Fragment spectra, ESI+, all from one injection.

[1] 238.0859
strong (>30%): 180.0809 [C13H10N+]
medium (5-30%): 181.0847 192.0817 194.0966 [C14H12N+] 195.1018 238.0862 [precursor]
weak (<5%): 210.0914 [C14H12NO+]
ID: The ion is C15H12NO2+. It comes off at 203 s.

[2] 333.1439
strong (>30%): 241.0969 [C14H13N2O2+] 255.1133 [C15H15N2O2+] 283.1061 [C16H15N2O3+] 301.1186 [C16H17N2O4+]
medium (5-30%): 136.0760 [C8H10NO+] 187.0816 198.0804 199.1230 [C13H15N2+] 205.1236 210.0859 212.1009 213.1043 226.0737 227.1158 [C11H17NO4+•] 240.0900 242.1003 256.1181 257.1284 [C15H17N2O2+] 284.1146 301.0184 302.1266 [C16H18N2O4+•] 313.2229 333.1456 [precursor]
weak (<5%): 78.0429 163.0875 184.1104 211.0855 [C13H11N2O+] 246.9293
ID: Likely formula C17H20N2O5 ([M+H]+, ion C17H21N2O5+). It comes off at 206 s.

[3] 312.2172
strong (>30%): 312.2172 [precursor]
medium (5-30%): 85.0279 [C4H5O2+]
weak (<5%): 81.0699 [C6H9+] 82.9437 83.0511 133.0993 144.1035 151.1082 155.0134 157.0498 [C7H9O4+] 172.0751 199.0978 213.0554 237.0841 238.9456 250.9195 252.1595 [C14H22NO3+] 253.1452 265.0120 271.2596 272.1207 277.1385 279.1591 288.9062 289.1564 292.8870 294.1760 310.1252
ID: The ion is C17H30NO4+. Class: Fatty Acyls. It comes off at 233 s.

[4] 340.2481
strong (>30%): 85.0278 [C4H5O2+] 340.2486 [precursor]
medium (5-30%): 95.0820 144.0986 161.1304
weak (<5%): 86.0368 121.0668 127.0351 140.9343 140.9976 145.1058 163.0760 [C10H11O2+] 179.1509 232.9292 240.0106 276.9033 277.7738 279.0925 283.0610 294.1243 294.1649 297.0922 300.1117 303.2138 317.0435 325.1917 325.2516
ID: The ion is C19H34NO4+. Class: Fatty Acyls. It comes off at 290 s.

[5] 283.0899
strong (>30%): 193.0875 [C14H11N+•] 238.0678 [C15H12NS+] 240.0839 [C15H14NS+] 283.0901 [precursor]
medium (5-30%): 181.0882 [C13H11N+•] 194.0938 223.0450 [C14H9NS+•] 224.0548 225.0594 [C14H11NS+•] 239.0756 [C15H13NS+•] 241.0880
weak (<5%): 98.0169 151.1524 165.0695 [C13H9+] 178.9658 179.0732 180.0808 [C13H10N+] 192.0806 [C14H10N+] 195.0224 202.0759 232.1284 234.7823 237.0573 240.1445 246.9881 256.1198
ID: Likely formula C16H14N2OS ([M+H]+, ion C16H15N2OS+). Class: Benzazepines. It comes off at 290 s.
Possible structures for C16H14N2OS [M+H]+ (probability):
  2-methylsulfanylbenzo[b][1]benzazepine-11-carboxamide, CSc1ccc2c(c1)N(C(N)=O)c1ccccc1C=C2, p=0.46
  5-methylsulfanylbenzo[b][1]benzazepine-11-carboxamide, CSC1=Cc2ccccc2N(C(N)=O)c2ccccc21, p=0.12
  something else, p=0.42

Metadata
Source: Homo sapiens
Mass spectrometer: maXis 4G
Preparation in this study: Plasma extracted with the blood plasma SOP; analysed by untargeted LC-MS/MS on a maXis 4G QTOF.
Material: blood plasma
Clinical group: liver cirrhosis
Data set: Nobel twin study blood plasma
MassIVE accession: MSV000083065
